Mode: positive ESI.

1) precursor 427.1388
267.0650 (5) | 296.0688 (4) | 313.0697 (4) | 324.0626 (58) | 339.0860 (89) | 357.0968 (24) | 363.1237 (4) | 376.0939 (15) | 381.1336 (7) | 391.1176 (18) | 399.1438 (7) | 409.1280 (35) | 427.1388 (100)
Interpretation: Composition C23H23O8+; not identified further. Energy setting: 27.5.
Annotated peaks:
- 427.1388 precursor
- 409.1280 C23H21O7+ loss of H2O
- 399.1438 C22H23O7+ loss of CO
- 391.1176 C23H19O6+ loss of 2 H2O
- 381.1336 C22H21O6+ loss of CH2O2
- 376.0939 C22H16O6+•
- 363.1237 C22H19O5+ loss of CH2O2 + H2O
- 357.0968 C19H17O7+ loss of C4H6O
- 339.0860 C19H15O6+ loss of C4H8O2
- 324.0626 C18H12O6+•
- 267.0650 C16H11O4+ loss of C7H12O4

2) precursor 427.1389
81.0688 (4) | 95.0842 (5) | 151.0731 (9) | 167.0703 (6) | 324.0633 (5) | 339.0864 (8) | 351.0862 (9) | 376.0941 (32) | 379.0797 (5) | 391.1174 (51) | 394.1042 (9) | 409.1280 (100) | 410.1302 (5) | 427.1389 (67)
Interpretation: Best ion formula, uncertain: C23H23O8+. Energy setting: 27.5.
Annotated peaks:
- 427.1389 precursor
- 409.1280 C23H21O7+ loss of H2O
- 391.1174 C23H19O6+ loss of 2 H2O
- 376.0941 C22H16O6+•
- 351.0862 C20H15O6+ loss of C3H8O2
- 339.0864 C19H15O6+ loss of C4H8O2
- 167.0703 C9H11O3+

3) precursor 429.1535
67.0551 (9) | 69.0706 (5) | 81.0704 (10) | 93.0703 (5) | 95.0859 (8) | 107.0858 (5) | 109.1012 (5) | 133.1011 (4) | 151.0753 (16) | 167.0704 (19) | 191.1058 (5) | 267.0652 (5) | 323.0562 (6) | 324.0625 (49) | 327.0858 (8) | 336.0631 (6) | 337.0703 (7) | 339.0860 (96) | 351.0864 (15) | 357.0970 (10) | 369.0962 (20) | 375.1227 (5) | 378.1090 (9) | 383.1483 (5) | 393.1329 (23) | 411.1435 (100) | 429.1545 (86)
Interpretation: C23H25O8+; most likely C23H24O8 as [M+H]+. No structure assigned. Energy setting: 27.5.
Annotated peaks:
- 429.1545 precursor
- 411.1435 C23H23O7+ loss of H2O
- 393.1329 C23H21O6+ loss of 2 H2O
- 383.1483 C22H23O6+ loss of CH2O2
- 375.1227 C23H19O5+ loss of 3 H2O
- 369.0962 C20H17O7+ loss of C3H8O
- 357.0970 C19H17O7+ loss of C4H8O
- 351.0864 C20H15O6+ loss of C3H10O2
- 339.0860 C19H15O6+ loss of C4H10O2
- 327.0858 C18H15O6+ loss of C5H10O2
- 324.0625 C18H12O6+•
- 267.0652 C16H11O4+ loss of C7H14O4
- 167.0704 C9H11O3+
- 151.0753 C9H11O2+
- 133.1011 C10H13+
- 109.1012 C8H13+
- 107.0858 C8H11+
- 95.0859 C7H11+
- 93.0703 C7H9+
- 81.0704 C6H9+
- 69.0706 C5H9+
- 67.0551 C5H7+

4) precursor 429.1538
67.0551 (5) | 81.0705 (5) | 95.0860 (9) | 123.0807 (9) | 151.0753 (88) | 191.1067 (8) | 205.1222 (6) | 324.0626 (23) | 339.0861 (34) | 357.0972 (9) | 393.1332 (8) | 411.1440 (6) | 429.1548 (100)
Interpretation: C23H25O8+; most likely C23H24O8 as [M+H]+. No structure assigned. Energy setting: 27.5.
Annotated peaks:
- 429.1548 precursor
- 411.1440 C23H23O7+ loss of H2O
- 393.1332 C23H21O6+ loss of 2 H2O
- 357.0972 C19H17O7+ loss of C4H8O
- 339.0861 C19H15O6+ loss of C4H10O2
- 324.0626 C18H12O6+•
- 205.1222 C13H17O2+
- 191.1067 C12H15O2+
- 151.0753 C9H11O2+
- 123.0807 C8H11O+
- 95.0860 C7H11+
- 81.0705 C6H9+
- 67.0551 C5H7+

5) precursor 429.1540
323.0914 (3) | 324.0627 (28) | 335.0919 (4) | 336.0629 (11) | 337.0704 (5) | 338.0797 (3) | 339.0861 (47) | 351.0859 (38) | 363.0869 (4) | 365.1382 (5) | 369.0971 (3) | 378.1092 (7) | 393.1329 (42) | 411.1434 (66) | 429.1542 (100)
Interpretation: Composition C23H25O8+; not identified further. Energy setting: 27.5.
Annotated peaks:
- 429.1542 precursor
- 411.1434 C23H23O7+ loss of H2O
- 393.1329 C23H21O6+ loss of 2 H2O
- 378.1092 C22H18O6+•
- 369.0971 C20H17O7+ loss of C3H8O
- 365.1382 C22H21O5+ loss of CH2O2 + H2O
- 363.0869 C21H15O6+ loss of C2H10O2
- 351.0859 C20H15O6+ loss of C3H10O2
- 339.0861 C19H15O6+ loss of C4H10O2
- 335.0919 C20H15O5+ loss of C3H10O3
- 324.0627 C18H12O6+•
- 323.0914 C19H15O5+ loss of C4H10O3

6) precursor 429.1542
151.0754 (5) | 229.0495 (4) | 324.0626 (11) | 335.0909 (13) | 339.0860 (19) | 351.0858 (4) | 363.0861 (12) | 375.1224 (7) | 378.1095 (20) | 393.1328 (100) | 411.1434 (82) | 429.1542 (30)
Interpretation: Composition C23H25O8+; not identified further. Energy setting: 27.5.
Annotated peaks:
- 429.1542 precursor
- 411.1434 C23H23O7+ loss of H2O
- 393.1328 C23H21O6+ loss of 2 H2O
- 378.1095 C22H18O6+•
- 375.1224 C23H19O5+ loss of 3 H2O
- 363.0861 C21H15O6+ loss of C2H10O2
- 351.0858 C20H15O6+ loss of C3H10O2
- 339.0860 C19H15O6+ loss of C4H10O2
- 335.0909 C20H15O5+ loss of C3H10O3
- 324.0626 C18H12O6+•
- 229.0495 C13H9O4+
- 151.0754 C9H11O2+

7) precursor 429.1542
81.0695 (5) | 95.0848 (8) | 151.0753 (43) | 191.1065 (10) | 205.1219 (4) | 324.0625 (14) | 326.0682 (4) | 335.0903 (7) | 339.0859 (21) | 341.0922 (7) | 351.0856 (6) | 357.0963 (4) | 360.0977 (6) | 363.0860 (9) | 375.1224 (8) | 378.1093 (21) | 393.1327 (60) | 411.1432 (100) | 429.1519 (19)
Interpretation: C23H25O8+; most likely C23H24O8 as [M+H]+. No structure assigned. Likely class: Benzopyrans. Energy setting: 27.5.
Annotated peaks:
- 429.1519 precursor
- 411.1432 C23H23O7+ loss of H2O
- 393.1327 C23H21O6+ loss of 2 H2O
- 378.1093 C22H18O6+•
- 375.1224 C23H19O5+ loss of 3 H2O
- 363.0860 C21H15O6+ loss of C2H10O2
- 357.0963 C19H17O7+ loss of C4H8O
- 351.0856 C20H15O6+ loss of C3H10O2
- 339.0859 C19H15O6+ loss of C4H10O2
- 324.0625 C18H12O6+•
- 205.1219 C13H17O2+
- 191.1065 C12H15O2+
- 151.0753 C9H11O2+
- 95.0848 C7H11+
- 81.0695 C6H9+

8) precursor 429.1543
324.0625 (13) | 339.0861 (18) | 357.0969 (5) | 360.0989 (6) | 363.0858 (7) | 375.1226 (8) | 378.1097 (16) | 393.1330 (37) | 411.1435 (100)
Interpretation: C23H25O8+; most likely C23H24O8 as [M+H]+. No structure assigned. Likely class: Benzopyrans. Energy setting: 27.5.
Annotated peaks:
- 411.1435 C23H23O7+ loss of H2O
- 393.1330 C23H21O6+ loss of 2 H2O
- 378.1097 C22H18O6+•
- 375.1226 C23H19O5+ loss of 3 H2O
- 363.0858 C21H15O6+ loss of C2H10O2
- 357.0969 C19H17O7+ loss of C4H8O
- 339.0861 C19H15O6+ loss of C4H10O2
- 324.0625 C18H12O6+•

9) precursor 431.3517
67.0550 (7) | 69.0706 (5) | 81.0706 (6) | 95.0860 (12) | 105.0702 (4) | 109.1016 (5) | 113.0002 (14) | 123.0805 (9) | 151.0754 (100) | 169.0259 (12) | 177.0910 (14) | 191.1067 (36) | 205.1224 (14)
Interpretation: Composition C28H47O3+; not identified further. Energy setting: 27.5.
Annotated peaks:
- 205.1224 C13H17O2+
- 191.1067 C12H15O2+
- 177.0910 C11H13O2+
- 151.0754 C9H11O2+
- 123.0805 C8H11O+
- 109.1016 C8H13+
- 105.0702 C8H9+
- 95.0860 C7H11+
- 81.0706 C6H9+
- 69.0706 C5H9+
- 67.0550 C5H7+

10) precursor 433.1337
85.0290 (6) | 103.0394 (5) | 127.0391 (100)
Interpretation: C18H25O12+; most likely C18H24O12 as [M+H]+. No structure assigned. Energy setting: 27.5.
Candidates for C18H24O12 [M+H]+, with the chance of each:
- Licoagroside B, Cc1occc(=O)c1OC1OC(COC(=O)CC(C)(O)CC(=O)O)C(O)C(O)C1O (30%)
- other (70%)
Annotated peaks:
- 127.0391 C6H7O3+
- 103.0394 C4H7O3+
- 85.0290 C4H5O2+

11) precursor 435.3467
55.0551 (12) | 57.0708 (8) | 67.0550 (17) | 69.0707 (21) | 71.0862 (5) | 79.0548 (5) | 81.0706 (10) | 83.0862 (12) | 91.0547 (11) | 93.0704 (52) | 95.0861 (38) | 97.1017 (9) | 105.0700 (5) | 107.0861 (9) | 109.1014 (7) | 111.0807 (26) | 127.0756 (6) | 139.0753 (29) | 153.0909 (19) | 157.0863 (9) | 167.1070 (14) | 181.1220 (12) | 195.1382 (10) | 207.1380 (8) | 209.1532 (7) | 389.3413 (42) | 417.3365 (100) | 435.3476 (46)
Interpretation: Composition C27H47O4+; not identified further. Energy setting: 27.5.
Annotated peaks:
- 435.3476 precursor
- 417.3365 C27H45O3+ loss of H2O
- 389.3413 C26H45O2+ loss of CH2O2
- 209.1532 C13H21O2+
- 207.1380 C13H19O2+
- 195.1382 C12H19O2+
- 181.1220 C11H17O2+
- 167.1070 C10H15O2+
- 157.0863 C8H13O3+
- 153.0909 C9H13O2+
- 139.0753 C8H11O2+
- 127.0756 C7H11O2+
- 111.0807 C7H11O+
- 109.1014 C8H13+
- 107.0861 C8H11+
- 105.0700 C8H9+
- 97.1017 C7H13+
- 95.0861 C7H11+
- 93.0704 C7H9+
- 91.0547 C7H7+
- 83.0862 C6H11+
- 81.0706 C6H9+
- 79.0548 C6H7+
- 71.0862 C5H11+
- 69.0707 C5H9+
- 67.0550 C5H7+
- 57.0708 C4H9+
- 55.0551 C4H7+

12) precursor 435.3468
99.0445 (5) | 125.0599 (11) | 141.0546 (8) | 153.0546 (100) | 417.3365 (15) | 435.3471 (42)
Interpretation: Composition C27H47O4+; not identified further. Energy setting: 27.5.
Annotated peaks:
- 435.3471 precursor
- 417.3365 C27H45O3+ loss of H2O
- 153.0546 C8H9O3+
- 141.0546 C7H9O3+
- 125.0599 C7H9O2+
- 99.0445 C5H7O2+

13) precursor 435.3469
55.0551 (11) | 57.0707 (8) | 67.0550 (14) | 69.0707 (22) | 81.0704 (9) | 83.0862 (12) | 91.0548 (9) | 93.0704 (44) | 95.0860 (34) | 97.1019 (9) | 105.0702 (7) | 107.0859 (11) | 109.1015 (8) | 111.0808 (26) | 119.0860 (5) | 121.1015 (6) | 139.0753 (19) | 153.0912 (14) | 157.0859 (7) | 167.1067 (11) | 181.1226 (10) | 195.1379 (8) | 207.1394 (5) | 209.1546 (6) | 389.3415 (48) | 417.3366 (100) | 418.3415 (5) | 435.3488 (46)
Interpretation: Composition C27H47O4+; not identified further. Energy setting: 27.5.
Annotated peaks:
- 435.3488 precursor
- 417.3366 C27H45O3+ loss of H2O
- 389.3415 C26H45O2+ loss of CH2O2
- 209.1546 C13H21O2+
- 195.1379 C12H19O2+
- 181.1226 C11H17O2+
- 167.1067 C10H15O2+
- 157.0859 C8H13O3+
- 153.0912 C9H13O2+
- 139.0753 C8H11O2+
- 121.1015 C9H13+
- 119.0860 C9H11+
- 111.0808 C7H11O+
- 109.1015 C8H13+
- 107.0859 C8H11+
- 105.0702 C8H9+
- 97.1019 C7H13+
- 95.0860 C7H11+
- 93.0704 C7H9+
- 91.0548 C7H7+
- 83.0862 C6H11+
- 81.0704 C6H9+
- 69.0707 C5H9+
- 67.0550 C5H7+
- 57.0707 C4H9+
- 55.0551 C4H7+

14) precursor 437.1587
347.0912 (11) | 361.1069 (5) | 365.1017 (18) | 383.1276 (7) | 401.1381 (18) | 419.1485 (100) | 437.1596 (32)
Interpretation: C25H25O7+; most likely C25H24O7 as [M+H]+. No structure assigned. Energy setting: 27.5.
Annotated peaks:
- 437.1596 precursor
- 419.1485 C25H23O6+ loss of H2O
- 401.1381 C25H21O5+ loss of 2 H2O
- 383.1276 C25H19O4+ loss of 3 H2O
- 365.1017 C21H17O6+ loss of C4H8O
- 361.1069 C22H17O5+ loss of C3H8O2
- 347.0912 C21H15O5+ loss of C4H10O2

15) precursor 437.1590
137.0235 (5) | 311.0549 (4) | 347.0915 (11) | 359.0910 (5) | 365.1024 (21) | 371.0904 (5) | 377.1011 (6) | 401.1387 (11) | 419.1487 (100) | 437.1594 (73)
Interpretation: Composition C25H25O7+; not identified further. Energy setting: 27.5.
Annotated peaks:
- 437.1594 precursor
- 419.1487 C25H23O6+ loss of H2O
- 401.1387 C25H21O5+ loss of 2 H2O
- 377.1011 C22H17O6+ loss of C3H8O
- 371.0904 C23H15O5+ loss of C2H10O2
- 365.1024 C21H17O6+ loss of C4H8O
- 359.0910 C22H15O5+ loss of C3H10O2
- 347.0915 C21H15O5+ loss of C4H10O2
- 311.0549 C17H11O6+ loss of C8H14O
- 137.0235 C7H5O3+

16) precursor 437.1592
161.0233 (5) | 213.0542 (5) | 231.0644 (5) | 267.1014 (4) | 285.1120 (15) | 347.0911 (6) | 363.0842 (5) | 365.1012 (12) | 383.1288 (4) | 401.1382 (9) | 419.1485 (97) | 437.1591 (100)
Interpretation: Composition C25H25O7+; not identified further. Energy setting: 27.5.
Annotated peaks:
- 437.1591 precursor
- 419.1485 C25H23O6+ loss of H2O
- 401.1382 C25H21O5+ loss of 2 H2O
- 383.1288 C25H19O4+ loss of 3 H2O
- 365.1012 C21H17O6+ loss of C4H8O
- 347.0911 C21H15O5+ loss of C4H10O2
- 285.1120 C17H17O4+ loss of C8H8O3
- 267.1014 C17H15O3+ loss of C8H10O4
- 213.0542 C13H9O3+
- 161.0233 C9H5O3+

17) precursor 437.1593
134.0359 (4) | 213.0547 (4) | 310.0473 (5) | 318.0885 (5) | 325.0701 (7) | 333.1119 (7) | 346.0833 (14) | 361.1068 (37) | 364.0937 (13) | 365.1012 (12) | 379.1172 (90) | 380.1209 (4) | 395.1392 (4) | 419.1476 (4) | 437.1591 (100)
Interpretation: C25H25O7+; most likely C25H24O7 as [M+H]+. No structure assigned. Likely class: Isoflavonoids. Energy setting: 27.5.
Annotated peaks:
- 437.1591 precursor
- 379.1172 C22H19O6+ loss of C3H6O
- 365.1012 C21H17O6+ loss of C4H8O
- 364.0937 C21H16O6+•
- 361.1068 C22H17O5+ loss of C3H8O2
- 346.0833 C21H14O5+•
- 333.1119 C21H17O4+ loss of C4H8O3
- 325.0701 C18H13O6+ loss of C7H12O
- 213.0547 C13H9O3+

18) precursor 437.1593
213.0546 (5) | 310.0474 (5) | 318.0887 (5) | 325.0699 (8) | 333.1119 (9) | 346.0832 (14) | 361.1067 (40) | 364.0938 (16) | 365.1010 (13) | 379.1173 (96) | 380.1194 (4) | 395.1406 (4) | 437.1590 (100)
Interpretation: C25H25O7+; most likely C25H24O7 as [M+H]+. No structure assigned. Energy setting: 27.5.
Annotated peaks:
- 437.1590 precursor
- 379.1173 C22H19O6+ loss of C3H6O
- 365.1010 C21H17O6+ loss of C4H8O
- 364.0938 C21H16O6+•
- 361.1067 C22H17O5+ loss of C3H8O2
- 346.0832 C21H14O5+•
- 333.1119 C21H17O4+ loss of C4H8O3
- 325.0699 C18H13O6+ loss of C7H12O
- 213.0546 C13H9O3+

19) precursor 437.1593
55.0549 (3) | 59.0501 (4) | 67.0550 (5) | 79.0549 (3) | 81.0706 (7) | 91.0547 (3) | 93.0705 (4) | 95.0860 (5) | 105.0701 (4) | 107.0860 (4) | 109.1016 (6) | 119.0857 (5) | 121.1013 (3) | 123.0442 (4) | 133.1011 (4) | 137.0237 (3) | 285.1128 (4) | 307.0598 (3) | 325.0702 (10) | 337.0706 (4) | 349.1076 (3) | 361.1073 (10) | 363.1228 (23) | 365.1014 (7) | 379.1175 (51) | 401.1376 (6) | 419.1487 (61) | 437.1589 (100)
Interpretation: Composition C25H25O7+; not identified further. Energy setting: 27.5.
Annotated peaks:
- 437.1589 precursor
- 419.1487 C25H23O6+ loss of H2O
- 401.1376 C25H21O5+ loss of 2 H2O
- 379.1175 C22H19O6+ loss of C3H6O
- 365.1014 C21H17O6+ loss of C4H8O
- 363.1228 C22H19O5+ loss of C3H6O2
- 361.1073 C22H17O5+ loss of C3H8O2
- 349.1076 C21H17O5+ loss of C4H8O2
- 337.0706 C19H13O6+ loss of C6H12O
- 325.0702 C18H13O6+ loss of C7H12O
- 307.0598 C18H11O5+ loss of C7H14O2
- 285.1128 C17H17O4+ loss of C8H8O3
- 137.0237 C7H5O3+
- 133.1011 C10H13+
- 123.0442 C7H7O2+
- 121.1013 C9H13+
- 119.0857 C9H11+
- 109.1016 C8H13+
- 107.0860 C8H11+
- 105.0701 C8H9+
- 95.0860 C7H11+
- 93.0705 C7H9+
- 91.0547 C7H7+
- 81.0706 C6H9+
- 79.0549 C6H7+
- 67.0550 C5H7+
- 59.0501 C3H7O+
- 55.0549 C4H7+

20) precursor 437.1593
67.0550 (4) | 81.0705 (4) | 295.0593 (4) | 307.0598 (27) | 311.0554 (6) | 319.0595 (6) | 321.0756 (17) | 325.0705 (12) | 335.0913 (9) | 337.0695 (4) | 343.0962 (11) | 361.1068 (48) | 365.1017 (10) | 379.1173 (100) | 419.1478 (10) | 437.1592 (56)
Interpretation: Composition C25H25O7+; not identified further. Energy setting: 27.5.
Annotated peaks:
- 437.1592 precursor
- 419.1478 C25H23O6+ loss of H2O
- 379.1173 C22H19O6+ loss of C3H6O
- 365.1017 C21H17O6+ loss of C4H8O
- 361.1068 C22H17O5+ loss of C3H8O2
- 343.0962 C22H15O4+ loss of C3H10O3
- 335.0913 C20H15O5+ loss of C5H10O2
- 325.0705 C18H13O6+ loss of C7H12O
- 321.0756 C19H13O5+ loss of C6H12O2
- 319.0595 C19H11O5+ loss of C6H14O2
- 311.0554 C17H11O6+ loss of C8H14O
- 307.0598 C18H11O5+ loss of C7H14O2
- 295.0593 C17H11O5+ loss of C8H14O2
- 81.0705 C6H9+
- 67.0550 C5H7+

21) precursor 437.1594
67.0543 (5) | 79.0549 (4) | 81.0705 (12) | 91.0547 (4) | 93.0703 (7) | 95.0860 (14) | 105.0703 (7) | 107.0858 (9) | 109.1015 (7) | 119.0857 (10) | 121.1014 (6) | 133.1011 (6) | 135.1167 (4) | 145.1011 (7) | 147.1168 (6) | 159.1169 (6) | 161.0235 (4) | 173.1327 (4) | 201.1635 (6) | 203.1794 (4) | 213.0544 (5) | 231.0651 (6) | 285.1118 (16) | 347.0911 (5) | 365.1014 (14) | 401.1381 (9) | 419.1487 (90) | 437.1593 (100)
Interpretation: Composition C25H25O7+; not identified further. Energy setting: 27.5.
Annotated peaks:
- 437.1593 precursor
- 419.1487 C25H23O6+ loss of H2O
- 401.1381 C25H21O5+ loss of 2 H2O
- 365.1014 C21H17O6+ loss of C4H8O
- 347.0911 C21H15O5+ loss of C4H10O2
- 285.1118 C17H17O4+ loss of C8H8O3
- 231.0651 C13H11O4+
- 213.0544 C13H9O3+
- 173.1327 C13H17+
- 161.0235 C9H5O3+
- 159.1169 C12H15+
- 147.1168 C11H15+
- 145.1011 C11H13+
- 135.1167 C10H15+
- 133.1011 C10H13+
- 121.1014 C9H13+
- 119.0857 C9H11+
- 109.1015 C8H13+
- 107.0858 C8H11+
- 105.0703 C8H9+
- 95.0860 C7H11+
- 93.0703 C7H9+
- 91.0547 C7H7+
- 81.0705 C6H9+
- 79.0549 C6H7+
- 67.0543 C5H7+

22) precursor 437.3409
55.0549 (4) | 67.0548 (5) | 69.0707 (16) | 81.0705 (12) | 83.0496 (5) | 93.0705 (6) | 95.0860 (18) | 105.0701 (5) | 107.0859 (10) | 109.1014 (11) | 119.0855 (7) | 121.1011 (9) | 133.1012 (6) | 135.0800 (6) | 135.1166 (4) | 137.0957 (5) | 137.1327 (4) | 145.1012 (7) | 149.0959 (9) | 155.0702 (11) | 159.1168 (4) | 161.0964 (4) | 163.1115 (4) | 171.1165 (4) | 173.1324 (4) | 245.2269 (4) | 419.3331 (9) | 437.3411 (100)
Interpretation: Composition C30H45O2+; not identified further. Energy setting: 27.5.
Annotated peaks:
- 437.3411 precursor
- 245.2269 C18H29+ loss of C12H16O2
- 173.1324 C13H17+
- 171.1165 C13H15+
- 163.1115 C11H15O+
- 161.0964 C11H13O+
- 159.1168 C12H15+
- 149.0959 C10H13O+
- 145.1012 C11H13+
- 137.1327 C10H17+
- 137.0957 C9H13O+
- 135.1166 C10H15+
- 135.0800 C9H11O+
- 133.1012 C10H13+
- 121.1011 C9H13+
- 119.0855 C9H11+
- 109.1014 C8H13+
- 107.0859 C8H11+
- 105.0701 C8H9+
- 95.0860 C7H11+
- 93.0705 C7H9+
- 83.0496 C5H7O+
- 81.0705 C6H9+
- 69.0707 C5H9+
- 67.0548 C5H7+
- 55.0549 C4H7+

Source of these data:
Study organism: Ormosia hosiei
Acquired on: Q Exactive
Data set: Reference metabolome of Ormosia hosiei, several tissues, redundant spectra removed
